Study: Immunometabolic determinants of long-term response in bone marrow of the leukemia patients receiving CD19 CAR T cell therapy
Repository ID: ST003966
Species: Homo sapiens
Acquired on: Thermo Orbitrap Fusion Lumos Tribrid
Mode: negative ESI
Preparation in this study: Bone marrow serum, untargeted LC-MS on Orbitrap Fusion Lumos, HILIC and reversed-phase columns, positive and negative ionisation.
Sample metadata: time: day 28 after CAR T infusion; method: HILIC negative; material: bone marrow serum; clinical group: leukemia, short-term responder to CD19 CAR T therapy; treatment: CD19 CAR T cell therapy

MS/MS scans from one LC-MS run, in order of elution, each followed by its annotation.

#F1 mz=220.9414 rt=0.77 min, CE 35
51.0236(5%) C4H3-
54.9153(5%)
59.0135(31%)
61.9881(6%)
68.9979(5%) C3HO2-
73.0292(12%)
75.9810(5%)
77.0029(17%)
81.9529(7%)
88.9959(5%)
95.0134(85%) C5H3O2-
112.9794(67%) C5H2ClO-
124.0164(10%)
140.9742(28%)
148.0525(17%)
164.0836(10%)
176.9509(100%) C6H3Cl2O2- (loss of CO2)
178.9836(11%)
205.1225(19%)
220.9406(20%) C7H3Cl2O4- (precursor)
Call: Likely formula C7H4Cl2O4 ([M-H]-, ion C7H3Cl2O4-). (p = 0.99).
Ranked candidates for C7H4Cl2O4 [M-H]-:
  3,5-dichloro-2,6-dihydroxybenzoic acid, O=C(O)c1c(O)c(Cl)cc(Cl)c1O, p=20%
  3,5-dichloro-2,4-dihydroxybenzoic acid, O=C(O)c1cc(Cl)c(O)c(Cl)c1O, p=7%
  3,4-dichloro-2,5-dihydroxybenzoic acid, O=C(O)c1cc(O)c(Cl)c(Cl)c1O, p=4%
  none of these, p=69%

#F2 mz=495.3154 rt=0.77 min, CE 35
79.9569(89%)
80.9647(6%) HO3S-
149.0602(60%) C9H9O2-
165.0550(16%) C9H9O3-
229.0167(100%) C9H9O5S-
495.3135(65%) C28H47O5S- (precursor)
Call: Likely formula C28H48O5S ([M-H]-, ion C28H47O5S-). (p = 0.98)

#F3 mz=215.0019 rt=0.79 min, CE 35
79.9569(12%)
135.0446(100%) C8H7O2- (loss of SO3)
135.0809(15%)
Call: Likely formula C8H8O5S ([M-H]-, ion C8H7O5S-). Class: Organic sulfuric acids and derivatives. (p = 0.99).
Ranked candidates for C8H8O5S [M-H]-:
  (5-ethenyl-2-hydroxyphenyl)oxidanesulfonic acid, C=Cc1ccc(O)c(OS(=O)(=O)O)c1, p=16%
  (4-ethenyl-2-hydroxyphenyl) hydrogen sulfate, C=Cc1ccc(OS(=O)(=O)O)c(O)c1 (in silico), p=4%
  none of these, p=80%

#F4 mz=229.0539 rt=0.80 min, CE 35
79.9570(52%)
149.0605(18%) C9H9O2- (loss of CH4O2S)
149.0968(100%) C10H13O- (loss of SO3)
229.0538(12%) C10H13O4S- (precursor)
Call: Likely formula C10H14O4S ([M-H]-, ion C10H13O4S-). Class: Organic sulfuric acids and derivatives. (p = 0.98).
Ranked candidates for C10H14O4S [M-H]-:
  thymol sulfate, Cc1ccc(C(C)C)c(OS(=O)(=O)O)c1, p=10%
  (2-methyl-5-propan-2-ylphenyl) hydrogen sulfate, Cc1ccc(C(C)C)cc1OS(=O)(=O)O, p=9%
  none of these, p=81%

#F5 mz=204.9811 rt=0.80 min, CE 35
79.9569(21%)
81.0341(6%) C5H5O-
123.0082(5%)
125.0238(100%) C6H5O3- (loss of SO3)
204.9804(5%) C6H5O6S- (precursor)
Call: Likely formula C6H6O6S ([M-H]-, ion C6H5O6S-). Class: Organic sulfuric acids and derivatives. (p = 0.98).
Ranked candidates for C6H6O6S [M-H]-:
  Pyrogallol-2-O-sulfate, O=S(=O)(O)Oc1c(O)cccc1O, p=6%
  4-hydroxycatechol sulfate, O=S(=O)(O)Oc1cc(O)ccc1O, p=6%
  Pyrogallol-1-O-sulphate, O=S(=O)(O)Oc1cccc(O)c1O, p=4%
  (3,4-dihydroxyphenyl) hydrogen sulfate, O=S(=O)(O)Oc1ccc(O)c(O)c1 (in silico), p=4%
  none of these, p=80%

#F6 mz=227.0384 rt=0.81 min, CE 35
59.0134(7%) C2H3O2-
68.9953(9%)
79.9569(34%)
147.0809(100%) C10H11O- (loss of SO3)
227.0375(7%) C10H11O4S- (precursor)
Call: Likely formula C10H12O4S ([M-H]-, ion C10H11O4S-). Class: Organic sulfuric acids and derivatives. (p = 1.00)

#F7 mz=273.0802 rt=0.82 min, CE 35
79.9570(81%)
80.9648(88%) HO3S-
150.0681(28%) C9H10O2-•
192.1150(23%) C12H16O2-•
193.1227(100%) C12H17O2- (loss of SO3)
273.0793(43%) C12H17O5S- (precursor)
Call: Likely formula C12H18O5S ([M-H]-, ion C12H17O5S-). Class: Organic sulfuric acids and derivatives. (p = 1.00).
Ranked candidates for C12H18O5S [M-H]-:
  [4-hydroxy-3,5-di(propan-2-yl)phenyl] hydrogen sulfate, CC(C)c1cc(OS(=O)(=O)O)cc(C(C)C)c1O, p=9%
  CC(C)c1cc(OS(=O)(=O)O)c(C(C)C)cc1O (in silico), p=5%
  CC(C)c1cc(O)cc(C(C)C)c1OS(=O)(=O)O (in silico), p=3%
  none of these, p=83%

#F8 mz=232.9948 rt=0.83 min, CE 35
46.9957(100%) CH3S-
79.9570(30%)
80.9648(4%) HO3S-
153.0374(10%) C8H9OS- (loss of SO3)
232.9940(8%) C8H9O4S2- (precursor)
Call: Likely formula C8H10O4S2 ([M-H]-, ion C8H9O4S2-). (p = 0.99).
Ranked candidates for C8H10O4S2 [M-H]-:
  CSCc1ccc(OS(=O)(=O)O)cc1 (in silico), p=6%
  CSCc1ccccc1OS(=O)(=O)O (in silico), p=6%
  none of these, p=88%

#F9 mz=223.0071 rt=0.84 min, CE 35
59.0134(29%) C2H3O2-
74.9904(27%) C2H3OS-
79.9569(11%)
93.0009(10%)
143.0496(100%) C10H7O- (loss of SO3)
149.0089(8%)
Call: Likely formula C10H8O4S ([M-H]-, ion C10H7O4S-). (p = 1.00).
Ranked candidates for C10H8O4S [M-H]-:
  2-naphthyl sulfate, O=S(=O)(O)Oc1ccc2ccccc2c1, p=10%
  naphthalen-1-yl hydrogen sulfate, O=S(=O)(O)Oc1cccc2ccccc12, p=7%
  none of these, p=83%

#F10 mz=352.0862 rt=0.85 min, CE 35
59.0135(4%) C2H3O2-
96.9596(7%) HO4S-
146.0367(11%) C9H6O2-•
159.0445(20%) C10H7O2-
187.0393(7%) C11H7O3-
221.1538(4%)
272.1281(100%) C16H18NO3- (loss of SO3)
352.0849(14%) C16H18NO6S- (precursor)
Call: Likely formula C16H19NO6S ([M-H]-, ion C16H18NO6S-). (p = 0.93)

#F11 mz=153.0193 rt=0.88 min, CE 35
41.0029(71%) C2HO-
65.0393(48%) C5H5- (loss of C2O4)
67.0185(41%) C4H3O- (loss of C3H2O3)
91.0185(19%)
109.0290(100%) C6H5O2- (loss of CO2)
135.0082(17%)
153.0187(27%) C7H5O4- (precursor)
Call: Ion formula C7H5O4-; adduct and structure open. Class: Benzene and substituted derivatives. Possibly formed in the source. (p = 1.00)

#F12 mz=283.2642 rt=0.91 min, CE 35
59.0135(100%) C2H3O2-
251.0590(4%)
283.2637(82%) C18H35O2- (precursor)
Call: Likely formula C18H36O2 ([M-H]-, ion C18H35O2-). (p = 0.95).
Ranked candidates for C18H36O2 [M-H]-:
  Palmityl acetate, CCCCCCCCCCCCCCCCOC(C)=O, p=32%
  none of these, p=68%

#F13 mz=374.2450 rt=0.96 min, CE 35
91.0216(1%)
96.9596(1%)
101.0603(2%) C5H9O2-
124.0762(1%) C7H10NO-
149.0714(1%) C8H9N2O-
165.1025(1%) C9H13N2O-
232.1083(8%) C12H14N3O2-
272.1756(1%) C16H22N3O-
289.1786(3%)
290.1866(3%) C16H24N3O2- (loss of C5H8O)
316.1658(1%) C17H22N3O3- (loss of C4H10)
374.2436(100%) C21H32N3O3- (precursor)
Call: Likely formula C21H33N3O3 ([M-H]-, ion C21H32N3O3-). (p = 0.84).
Ranked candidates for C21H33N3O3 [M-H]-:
  CC(C)(C)C(=O)Nc1cc(NC(=O)C(C)(C)C)cc(NC(=O)C(C)(C)C)c1, p=26%
  CC(C)(C)C(=O)Nc1ccc(NC(=O)C(C)(C)C)c(NC(=O)C(C)(C)C)c1, p=8%
  CC(C)CC(=O)Nc1cc(NC(=O)C(C)(C)C)cc(NC(=O)C(C)(C)C)c1, p=4%
  CC(C)(C)C(=O)Cc1nc(CC(=O)C(C)(C)C)nc(CC(=O)C(C)(C)C)n1 (in silico), p=3%
  N-[3,5-bis(2-methylbutanoylamino)phenyl]-2-methylbutanamide, CCC(C)C(=O)Nc1cc(NC(=O)C(C)CC)cc(NC(=O)C(C)CC)c1, p=3%
  none of these, p=56%

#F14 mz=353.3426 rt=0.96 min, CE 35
57.0342(14%) C3H5O-
59.0134(2%) C2H3O2-
68.9954(1%)
77.0827(1%)
83.0500(1%) C5H7O-
85.0656(1%) C5H9O-
96.9596(2%)
99.0812(1%) C6H11O-
112.9853(1%)
183.0115(3%)
222.1571(1%)
236.1239(1%)
255.2323(3%) C16H31O2- (loss of C7H14)
265.2529(2%) C18H33O- (loss of C5H12O)
273.1316(1%)
283.2635(17%) C18H35O2- (loss of C5H10)
284.2668(1%)
309.3154(2%) C21H41O- (loss of C2H4O)
335.2949(1%)
353.3419(100%) C23H45O2- (precursor)
Call: Ion formula C23H45O2-; adduct and structure open. (p = 0.96)

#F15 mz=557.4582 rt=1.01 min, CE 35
61.9394(2%)
61.9414(2%)
71.0135(1%) C3H3O2-
127.0759(1%) C7H11O2-
141.0916(1%) C8H13O2-
181.1228(1%) C11H17O2-
195.1384(1%) C12H19O2-
207.1384(1%) C13H19O2-
221.1539(7%) C14H21O2-
227.2009(1%) C14H27O2-
235.1695(1%) C15H23O2-
277.2162(4%) C18H29O2-
277.2527(1%) C19H33O-
278.2240(6%) C18H30O2-•
279.2318(7%) C18H31O2-
373.3463(1%) C26H45O-
495.4559(10%) C35H59O- (loss of CH2O3)
513.4662(1%) C35H61O2- (loss of CO2)
539.4457(12%) C36H59O3- (loss of H2O)
557.4560(100%) C36H61O4- (precursor)
Call: Ion formula C36H61O4-; adduct and structure open. (p = 1.00)

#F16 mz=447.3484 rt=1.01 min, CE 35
279.2318(6%) C18H31O2-
385.3465(6%) C27H45O- (loss of CH2O3)
403.3572(100%) C27H47O2- (loss of CO2)
404.3608(7%)
429.3367(11%)
447.3472(81%) C28H47O4- (precursor)
Call: Ion formula C28H47O4-; adduct and structure open. (p = 1.00)

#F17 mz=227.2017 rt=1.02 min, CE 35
59.0134(77%) C2H3O2-
60.0169(3%)
68.9953(11%)
71.0135(3%) C3H3O2-
76.9872(3%)
79.9569(23%)
147.0810(11%)
148.0397(19%)
183.0811(5%)
227.2009(100%) C14H27O2- (precursor)
Call: Likely formula C14H28O2 ([M-H]-, ion C14H27O2-). (p = 0.94)

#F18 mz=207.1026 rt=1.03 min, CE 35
148.0887(9%)
163.1122(100%) C11H15O- (loss of CO2)
Call: Likely formula C12H16O3 ([M-H]-, ion C12H15O3-). (p = 0.99)

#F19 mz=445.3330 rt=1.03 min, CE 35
59.0134(7%) C2H3O2-
71.0134(2%) C3H3O2-
81.0341(2%) C5H5O-
83.0498(7%) C5H7O-
95.0498(1%) C6H7O-
97.0654(2%) C6H9O-
106.0419(1%)
109.0653(2%) C7H9O-
123.0809(1%) C8H11O-
177.1642(1%) C13H21-
205.1589(5%) C14H21O-
221.1538(1%) C14H21O2-
222.1617(4%) C14H22O2-•
223.1695(6%) C14H23O2-
383.3307(6%) C27H43O- (loss of CH2O3)
401.3415(19%) C27H45O2- (loss of CO2)
402.3446(1%)
427.3208(8%) C28H43O3- (loss of H2O)
445.3312(100%) C28H45O4- (precursor)
Call: Likely formula C28H46O4 ([M-H]-, ion C28H45O4-). (p = 0.97)

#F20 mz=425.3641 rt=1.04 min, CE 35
83.0498(2%) C5H7O-
99.0810(10%) C6H11O-
127.0758(2%) C7H11O2-
145.0864(21%) C7H13O3-
297.2426(4%) C18H33O3-
363.3619(45%) C25H47O- (loss of CH2O3)
364.3651(3%)
381.3706(2%)
407.3185(2%)
407.3519(50%) C26H47O3- (loss of H2O)
408.3549(3%)
425.3625(100%) C26H49O4- (precursor)
Call: Likely formula C26H50O4 ([M-H]-, ion C26H49O4-). Class: Fatty Acyls. (p = 0.98).
Ranked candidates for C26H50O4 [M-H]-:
  Hexacosanedioate, O=C(O)CCCCCCCCCCCCCCCCCCCCCCCCC(=O)O, p=23%
  none of these, p=77%
